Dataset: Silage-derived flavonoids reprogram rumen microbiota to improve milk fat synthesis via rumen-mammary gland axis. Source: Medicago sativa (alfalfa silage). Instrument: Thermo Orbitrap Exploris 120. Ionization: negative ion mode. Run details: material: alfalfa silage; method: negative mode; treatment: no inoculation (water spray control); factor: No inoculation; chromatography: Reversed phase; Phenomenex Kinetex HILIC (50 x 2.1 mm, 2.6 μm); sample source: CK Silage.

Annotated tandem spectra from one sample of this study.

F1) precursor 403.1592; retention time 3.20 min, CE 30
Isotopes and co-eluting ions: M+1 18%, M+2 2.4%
75.0084/203 = C2H3O3-;
115.0033/130 = C4H3O4-;
171.1019/226 = C9H15O3-;
175.0239/161 = C6H7O6-;
195.1382/196 = C12H19O2-;
197.1174/340 = C11H17O3-;
239.1277/352 = C13H19O4-;
283.1174/358 = C14H19O6-;
285.1332/1000 = C14H21O6-;
315.1436/131 = C15H23O7-
Assignment: Composition C18H27O10-; not identified further.

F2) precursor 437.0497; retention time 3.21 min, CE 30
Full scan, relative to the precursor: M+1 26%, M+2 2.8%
215.0340/242 = C12H7O4-;
219.0290/68 = C11H7O5-;
241.0133/87;
255.0286/77;
259.0237/80 = C13H7O6-;
273.0392/75 = C14H9O6-;
349.0701/47 = C20H13O6-;
393.0597/1000 = C21H13O8-;
394.0632/155;
437.0480/102 = C22H13O10- precursor
Assignment: Likely formula C22H14O10 ([M-H]-, ion C22H13O10-).

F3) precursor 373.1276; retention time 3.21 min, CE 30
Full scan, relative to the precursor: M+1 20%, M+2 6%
59.0136/598 = C2H3O2-;
148.0524/657 = C9H8O2-•;
175.0757/195 = C11H11O2-;
178.0625/157 = C10H10O3-•;
197.1174/530;
241.1072/319 = C12H17O5-;
284.1041/602 = C17H16O4-•;
299.1276/332 = C18H19O4-;
329.1378/1000 = C19H21O5-;
373.1270/258 = C20H21O7- precursor
Assignment: Likely formula C20H22O7 ([M-H]-, ion C20H21O7-).
Ranked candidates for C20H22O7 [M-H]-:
  lariciresinoic acid, COc1cc(CC2COC(c3ccc(O)c(OC)c3)C2C(=O)O)ccc1O (0.07)
  isohydroxymatairesinol, COc1cc(CC2C(=O)OC(c3ccc(O)c(OC)c3)C2CO)ccc1O (0.06)
  none of these (0.87)

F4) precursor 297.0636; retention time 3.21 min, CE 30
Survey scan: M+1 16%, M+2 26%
96.9597/1000 = HO4S-;
217.1071/162 = C10H17O5-;
297.0645/353 = C10H17O8S- precursor
Assignment: Likely formula C10H18O8S ([M-H]-, ion C10H17O8S-).

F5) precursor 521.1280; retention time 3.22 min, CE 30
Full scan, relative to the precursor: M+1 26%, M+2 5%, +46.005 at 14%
57.9041/46;
108.0212/44;
109.0291/39 = C6H5O2-;
121.0290/175 = C7H5O2-;
152.0108/595 = C7H4O4-•;
153.0173/41;
399.0912/750 = C17H19O11-;
400.0948/73;
521.1276/1000 = C24H25O13- precursor
Assignment: Composition C24H25O13-; not identified further.

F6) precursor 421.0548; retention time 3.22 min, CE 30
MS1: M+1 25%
117.0341/109 = C8H5O-;
171.0447/58 = C11H7O2-;
215.0341/371 = C12H7O4-;
239.0341/93;
257.0445/168 = C14H9O5-;
259.0237/295 = C13H7O6-;
283.0237/105;
377.0651/1000 = C21H13O7-;
378.0682/138;
421.0536/132 = C22H13O9- precursor
Assignment: Likely formula C22H14O9 ([M-H]-, ion C22H13O9-). Class: Flavonoids.

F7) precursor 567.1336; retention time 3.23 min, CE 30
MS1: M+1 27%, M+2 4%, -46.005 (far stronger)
93.0342/50 = C6H5O-;
137.0238/486 = C7H5O3-;
152.0108/332 = C7H4O4-•;
165.0549/62 = C9H9O3-;
193.0500/49 = C10H9O4-;
429.1017/1000 = C18H21O12-;
430.1050/106;
447.1127/51 = C18H23O13-;
567.1288/475 = C25H27O15- precursor
Assignment: Composition C25H27O15-; not identified further.

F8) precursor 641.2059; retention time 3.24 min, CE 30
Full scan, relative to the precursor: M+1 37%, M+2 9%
152.0108/269 = C7H4O4-•;
153.0181/29 = C7H5O4-;
197.1174/44 = C11H17O3-;
399.0913/262 = C17H19O11-;
400.0950/30;
417.1018/183 = C17H21O12-;
579.2069/31 = C28H35O13-;
581.1854/39 = C27H33O14-;
597.2166/47 = C28H37O14-;
641.2054/1000 = C29H37O16- precursor
Assignment: Composition C29H37O16-; not identified further.

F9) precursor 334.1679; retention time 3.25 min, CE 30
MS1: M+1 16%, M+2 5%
86.0244/42 = C3H4NO2-;
213.1487/164 = C12H21O3-;
247.1362/1000 = C12H23O3S-;
248.1393/81;
334.1676/456 = C15H28NO5S- precursor
Assignment: Likely formula C15H29NO5S ([M-H]-, ion C15H28NO5S-). Class: Carboxylic acids and derivatives.

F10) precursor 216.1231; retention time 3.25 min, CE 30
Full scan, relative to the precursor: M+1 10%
57.0343/241 = C3H5O-;
59.0136/50 = C2H3O2-;
73.0292/24 = C3H5O2-;
114.0919/35 = C6H12NO-;
130.0868/245 = C6H12NO2-;
155.1071/49 = C9H15O2-;
171.1023/59 = C9H15O3-;
172.1336/203 = C9H18NO2-;
199.1331/132;
216.1231/1000 = C10H18NO4- precursor
Assignment: Composition C10H18NO4-; not identified further. Class: Carboxylic acids and derivatives.

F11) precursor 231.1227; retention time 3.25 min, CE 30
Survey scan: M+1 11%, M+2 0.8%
59.0136/279 = C2H3O2-;
169.1227/315 = C10H17O2-;
171.1019/1000 = C9H15O3-;
172.1053/68;
213.1125/103 = C11H17O4-;
231.1228/520 = C11H19O5- precursor
Assignment: Composition C11H19O5-; not identified further. Class: Hydroxy acids and derivatives.

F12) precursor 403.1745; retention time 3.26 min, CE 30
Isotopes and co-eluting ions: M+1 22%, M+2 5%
59.0136/1000 = C2H3O2-;
285.1334/172 = C14H21O6-;
313.1437/124 = C19H21O4-;
328.1302/510 = C19H20O5-•;
343.1540/831 = C20H23O5-;
344.1572/126;
359.2054/116;
361.1643/316 = C20H25O6-;
388.1505/149 = C21H24O7-•;
403.1748/633 = C22H27O7- precursor
Assignment: Composition C22H27O7-; not identified further.

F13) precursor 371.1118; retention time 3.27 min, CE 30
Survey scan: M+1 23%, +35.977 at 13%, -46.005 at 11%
151.0394/307 = C8H7O3-;
160.0523/338 = C10H8O2-•;
175.0757/392 = C11H11O2-;
191.0704/290 = C11H11O3-;
267.0652/386 = C16H11O4-;
282.0884/932 = C17H14O4-•;
297.1119/1000 = C18H17O4-;
327.1232/835 = C19H19O5-;
341.1020/311 = C19H17O6-;
353.1017/350 = C20H17O6-
Assignment: Composition C20H19O7-; not identified further.

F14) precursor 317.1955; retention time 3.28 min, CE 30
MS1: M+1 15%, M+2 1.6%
59.0136/1000 = C2H3O2-;
83.0499/57 = C5H7O-;
101.0603/107 = C5H9O2-;
109.0655/93 = C7H9O-;
137.0966/93 = C9H13O-;
139.0758/68 = C8H11O2-;
185.1175/348 = C10H17O3-;
299.1855/69 = C16H27O5-;
317.1960/800 = C16H29O6- precursor
Assignment: Likely formula C16H30O6 ([M-H]-, ion C16H29O6-).

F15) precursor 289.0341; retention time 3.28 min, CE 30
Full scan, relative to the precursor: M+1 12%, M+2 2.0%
59.0136/225 = C2H3O2-;
65.0030/42 = C4HO-;
107.0134/110;
151.0030/1000;
152.0066/47;
229.1436/212;
247.1541/62
Assignment: Likely formula C14H10O7 ([M-H]-, ion C14H9O7-).
Ranked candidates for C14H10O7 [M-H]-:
  2,4-dihydroxy-6-(4-hydroxybenzoyl)oxybenzoic acid, O=C(Oc1cc(O)cc(O)c1C(=O)O)c1ccc(O)cc1 (0.13)
  none of these (0.87)

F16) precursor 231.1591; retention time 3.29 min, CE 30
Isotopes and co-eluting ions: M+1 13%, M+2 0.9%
127.1124/9 = C8H15O-;
171.1020/29 = C9H15O3-;
213.1487/33 = C12H21O3-;
229.1436/17;
231.1590/1000 = C12H23O4- precursor
Assignment: Composition C12H23O4-; not identified further.

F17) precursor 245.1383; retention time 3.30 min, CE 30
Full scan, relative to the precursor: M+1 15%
59.0136/53 = C2H3O2-;
74.0244/111;
116.0349/69;
165.1278/126 = C11H17O-;
183.1383/170 = C11H19O2-;
201.1488/97 = C11H21O3-;
203.0816/151;
209.1173/201 = C12H17O3-;
227.1278/596 = C12H19O4-;
245.1382/1000 = C12H21O5- precursor
Assignment: Composition C12H21O5-; not identified further.

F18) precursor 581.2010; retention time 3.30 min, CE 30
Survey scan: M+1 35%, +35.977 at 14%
150.0315/296 = C8H6O3-•;
165.0550/1000 = C9H9O3-;
193.0498/290 = C10H9O4-;
195.0654/474 = C10H11O4-;
354.1089/171 = C20H18O6-•;
355.1170/370 = C20H19O6-;
367.1169/401 = C21H19O6-;
503.1691/234 = C29H27O8-;
533.1791/213 = C30H29O9-;
581.1970/505 = C31H33O11- precursor
Assignment: Likely formula C31H34O11 ([M-H]-, ion C31H33O11-). Class: 2-arylbenzofuran flavonoids.
Ranked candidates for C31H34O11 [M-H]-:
  buddlenol A, COc1cc(C(O)C(CO)Oc2c(OC)cc(C3Oc4c(OC)cc(C=CC=O)cc4C3CO)cc2OC)ccc1O (0.44)
  none of these (0.56)

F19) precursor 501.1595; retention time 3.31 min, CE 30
101.0604/86 = C5H9O2-;
113.0240/111 = C5H5O3-;
145.0289/50 = C9H5O2-;
152.0108/500 = C7H4O4-•;
299.0552/70;
314.0416/83;
329.0652/328;
330.0686/51;
399.0913/294 = C17H19O11-;
501.1589/1000 = C22H29O13- precursor
Assignment: Likely formula C22H30O13 ([M-H]-, ion C22H29O13-). Class: Organooxygen compounds.
Ranked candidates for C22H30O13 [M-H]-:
  CCC(C)C(=O)OCC1(O)COC(OC2C(Oc3ccc(O)c(C(=O)O)c3)OCC(O)C2O)C1O (in silico) (0.08)
  CC(C)CC(=O)OCC1(O)COC(OC2C(Oc3ccc(O)c(C(=O)O)c3)OCC(O)C2O)C1O (in silico) (0.04)
  none of these (0.88)

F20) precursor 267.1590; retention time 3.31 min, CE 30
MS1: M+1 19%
59.0136/62 = C2H3O2-;
138.0681/158 = C8H10O2-•;
153.0914/1000 = C9H13O2-;
154.0948/60;
267.1586/139 = C15H23O4- precursor
Assignment: Likely formula C15H24O4 ([M-H]-, ion C15H23O4-). Class: Prenol lipids.
Ranked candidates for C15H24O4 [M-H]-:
  CC1=CC(=O)CC(C)(C)C1(O)CCC(C)CC(=O)O (0.16)
  none of these (0.84)

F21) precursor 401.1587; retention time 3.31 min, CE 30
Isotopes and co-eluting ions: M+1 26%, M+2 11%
59.0136/1000 = C2H3O2-;
151.0395/109 = C8H7O3-;
190.0627/201 = C11H10O3-•;
205.0861/372 = C12H13O3-;
311.1279/216 = C19H19O4-;
326.1146/423 = C19H18O5-•;
329.1380/156 = C19H21O5-;
341.1378/951 = C20H21O5-;
342.1422/115;
401.1599/316 = C22H25O7- precursor
Assignment: Composition C22H25O7-; not identified further.

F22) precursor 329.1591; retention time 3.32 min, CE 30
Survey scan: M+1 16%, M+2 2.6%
59.0136/1000 = C2H3O2-;
96.9597/65;
160.0524/42;
175.0757/58 = C11H11O2-;
178.0627/50;
225.1485/998 = C13H21O3-;
226.1519/93;
269.1382/175 = C14H21O5-;
299.0184/44;
314.0418/67
Assignment: Composition C16H25O7-; not identified further.

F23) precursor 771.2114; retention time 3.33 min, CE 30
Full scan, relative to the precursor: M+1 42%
108.0214/46;
152.0109/393 = C7H4O4-•;
339.0855/74 = C19H15O6-;
353.1014/61 = C20H17O6-;
399.0912/288 = C17H19O11-;
417.1017/614 = C17H21O12-;
418.1049/58;
741.2003/131 = C36H37O17-;
753.2003/133 = C37H37O17-;
771.2103/1000 = C37H39O18- precursor
Assignment: Likely formula C37H40O18 ([M-H]-, ion C37H39O18-).
Ranked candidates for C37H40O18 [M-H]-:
  COc1cc(C2Oc3c(OC)cc(C=CC(=O)OCC4(O)COC(OC5C(Oc6ccc(O)c(C(=O)O)c6)OCC(O)C5O)C4O)cc3C2CO)ccc1O (in silico) (0.19)
  none of these (0.81)

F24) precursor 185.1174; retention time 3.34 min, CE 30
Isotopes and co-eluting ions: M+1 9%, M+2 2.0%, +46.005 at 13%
69.0344/13 = C4H5O-;
71.0500/7 = C4H7O-;
113.0967/46 = C7H13O-;
115.0760/24 = C6H11O2-;
125.0967/19 = C8H13O-;
141.0914/11 = C8H13O2-;
141.1283/7 = C9H17O-;
167.1072/8 = C10H15O2-;
185.1174/1000 = C10H17O3- precursor
Assignment: Composition C10H17O3-; not identified further. Possibly formed in the source.

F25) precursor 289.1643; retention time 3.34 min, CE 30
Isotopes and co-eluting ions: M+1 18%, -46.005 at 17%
59.0136/1000 = C2H3O2-;
151.0031/212;
171.1020/89 = C9H15O3-;
185.1175/96 = C10H17O3-;
211.1335/50 = C12H19O3-;
217.1075/79 = C10H17O5-;
229.1435/586 = C12H21O4-;
230.1476/57;
247.1540/397 = C12H23O5-;
289.1630/447 = C14H25O6- precursor
Assignment: Composition C14H25O6-; not identified further.

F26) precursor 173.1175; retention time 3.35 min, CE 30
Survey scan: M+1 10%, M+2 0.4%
127.1124/68 = C8H15O-;
128.1157/10;
155.1071/18 = C9H15O2-;
171.1023/9;
173.1175/1000 = C9H17O3- precursor
Assignment: Composition C9H17O3-; not identified further.

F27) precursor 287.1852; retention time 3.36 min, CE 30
59.0136/258 = C2H3O2-;
97.0654/65 = C6H9O-;
171.1020/235 = C9H15O3-;
209.1176/48 = C12H17O3-;
211.1329/136 = C12H19O3-;
225.1483/52 = C13H21O3-;
227.1279/250 = C12H19O4-;
229.1434/88 = C12H21O4-;
269.1383/69;
287.1855/1000 = C15H27O5- precursor
Assignment: Likely formula C15H28O5 ([M-H]-, ion C15H27O5-).

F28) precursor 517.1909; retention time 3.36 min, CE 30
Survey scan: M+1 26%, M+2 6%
59.0136/400 = C2H3O2-;
85.0291/137 = C4H5O2-;
113.0239/383 = C5H5O3-;
223.1330/123 = C13H19O3-;
249.0603/707 = C9H13O8-;
267.0710/502 = C9H15O9-;
309.0812/170 = C11H17O10-;
329.0651/213;
473.2009/353 = C22H33O11-;
517.1906/1000 = C23H33O13- precursor
Assignment: Likely formula C23H34O13 ([M-H]-, ion C23H33O13-).

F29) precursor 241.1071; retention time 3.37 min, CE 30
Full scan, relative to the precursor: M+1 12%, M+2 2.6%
57.0343/50 = C3H5O-;
59.0136/1000 = C2H3O2-;
137.0966/60 = C9H13O-;
179.1072/51 = C11H15O2-;
181.0863/186 = C10H13O3-;
197.1175/371 = C11H17O3-;
241.1074/143 = C12H17O5- precursor
Assignment: Composition C12H17O5-; not identified further.

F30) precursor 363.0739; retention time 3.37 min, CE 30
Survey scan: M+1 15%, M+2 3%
96.9596/109 = HO4S-;
241.0021/5 = C6H9O8S-;
363.0734/1000 = C14H19O9S- precursor
Assignment: Likely formula C14H20O9S ([M-H]-, ion C14H19O9S-).
Ranked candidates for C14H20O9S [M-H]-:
  CC(OC1OC(COS(=O)(=O)O)C(O)C(O)C1O)c1ccccc1 (in silico) (0.07)
  O=S(=O)(O)OCC1OC(OCCc2ccccc2)C(O)C(O)C1O (in silico) (0.04)
  CC(OC1OC(CO)C(OS(=O)(=O)O)C(O)C1O)c1ccccc1 (in silico) (0.03)
  none of these (0.86)

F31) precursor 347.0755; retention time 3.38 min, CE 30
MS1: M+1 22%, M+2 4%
59.0136/41 = C2H3O2-;
151.0030/72;
255.0287/251;
256.0351/68;
283.0235/376;
284.0309/368 = C15H8O6-•;
285.0378/139;
315.0494/1000 = C16H11O7-;
316.0529/109;
347.0751/177 = C17H15O8- precursor
Assignment: Likely formula C17H16O8 ([M-H]-, ion C17H15O8-).
Ranked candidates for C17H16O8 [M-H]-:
  COC1(O)C(=O)c2c(O)cc(O)cc2OC1(OC)c1ccc(O)cc1 (in silico) (0.19)
  none of these (0.81)

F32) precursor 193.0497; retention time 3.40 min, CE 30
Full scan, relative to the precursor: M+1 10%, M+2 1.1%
59.0136/127 = C2H3O2-;
71.0136/101 = C3H3O2-;
73.0292/167 = C3H5O2-;
85.0292/148 = C4H5O2-;
87.0085/121 = C3H3O3-;
99.0084/113 = C4H3O3-;
101.0240/264 = C4H5O3-;
121.0291/1000 = C7H5O2-;
141.0188/81 = C6H5O4-;
161.0449/426
Assignment: Composition C10H9O4-; not identified further.

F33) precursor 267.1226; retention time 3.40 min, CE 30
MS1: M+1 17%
59.0136/1000 = C2H3O2-;
223.1331/228 = C13H19O3-
Assignment: Composition C14H19O5-; not identified further.

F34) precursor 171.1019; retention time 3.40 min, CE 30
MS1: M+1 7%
89.0240/17 = C3H5O3-;
109.0655/61 = C7H9O-;
125.0967/16 = C8H13O-;
127.0760/61 = C7H11O2-;
127.1123/41 = C8H15O-;
130.0869/26;
153.0918/12 = C9H13O2-;
171.1019/1000 = C9H15O3- precursor
Assignment: Composition C9H15O3-; not identified further. Possibly formed in the source.

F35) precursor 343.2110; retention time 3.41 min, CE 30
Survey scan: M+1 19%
59.0136/47 = C2H3O2-;
171.1020/79 = C9H15O3-;
197.1176/31 = C11H17O3-;
201.1125/31 = C10H17O4-;
209.1175/39 = C12H17O3-;
229.1435/55 = C12H21O4-;
237.1486/43 = C14H21O3-;
255.1592/45 = C14H23O4-;
325.2065/45;
343.2108/1000 = C18H31O6- precursor
Assignment: Composition C18H31O6-; not identified further. Class: Fatty Acyls.

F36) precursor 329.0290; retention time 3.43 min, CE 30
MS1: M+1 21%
59.0136/55;
230.0209/58;
258.0159/120;
286.0107/404;
287.0143/47;
299.0185/51;
301.0341/298 = C15H9O7-;
314.0053/111;
314.0433/58;
329.0281/1000 = C16H9O8- precursor
Assignment: Likely formula C16H10O8 ([M-H]-, ion C16H9O8-).

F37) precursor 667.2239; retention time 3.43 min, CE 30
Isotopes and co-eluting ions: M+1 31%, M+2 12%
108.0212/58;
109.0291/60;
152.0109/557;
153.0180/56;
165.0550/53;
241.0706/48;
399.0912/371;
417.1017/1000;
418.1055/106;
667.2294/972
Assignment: Unknown.

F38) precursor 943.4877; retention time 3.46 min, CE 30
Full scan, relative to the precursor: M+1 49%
99.0084/24 = C4H3O3-;
101.0240/35 = C4H5O3-;
104.9458/13;
113.0240/46 = C5H5O3-;
119.0345/12 = C4H7O4-;
131.0344/14 = C5H7O4-;
157.0135/15 = C6H5O5-;
673.1229/11;
763.4228/13 = C41H63O13-;
943.4852/1000 = C47H75O19- precursor
Assignment: Likely formula C47H76O19 ([M-H]-, ion C47H75O19-).
